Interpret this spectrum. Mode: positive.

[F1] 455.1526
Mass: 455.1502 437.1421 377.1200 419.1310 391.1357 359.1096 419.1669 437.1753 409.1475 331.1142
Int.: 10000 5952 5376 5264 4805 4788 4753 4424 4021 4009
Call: Best ion formula, uncertain: C21H27O11+. RT 4.1 min.
Fragment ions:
- 331.1142: C18H19O6+ loss of C3H8O5
- 359.1096: C19H19O7+ loss of C2H8O4
- 377.1200: C19H21O8+ loss of C2H6O3
- 391.1357: C20H23O8+ loss of CH2O2 + H2O
- 409.1475: C20H25O9+ loss of CH2O2
- 419.1310: C21H23O9+ loss of 2 H2O
- 437.1421: C21H25O10+ loss of H2O
- 455.1502: C21H27O11+ (precursor)

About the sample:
Listed for the study as a whole: Synechococcus, environmental samples
Instrument: Orbitrap Fusion
Preparation in this study: Solid-phase extraction (PPL) of marine DOM; LC-MS/MS in positive mode on an Orbitrap Fusion.
Study design: Interlaboratory comparison of LC-MS analysis of marine dissolved organic matter and algal extracts. Samples include an algal extract, a marine DOM sample and dilutions of the algal extract in the marine DOM matrix, measured in positive mode.
Sample: material: marine DOM (PPL extract); method: positive mode MS2, Orbitrap Fusion
Study: DOM Interlab-LCMS 2021 - lab20
Accession: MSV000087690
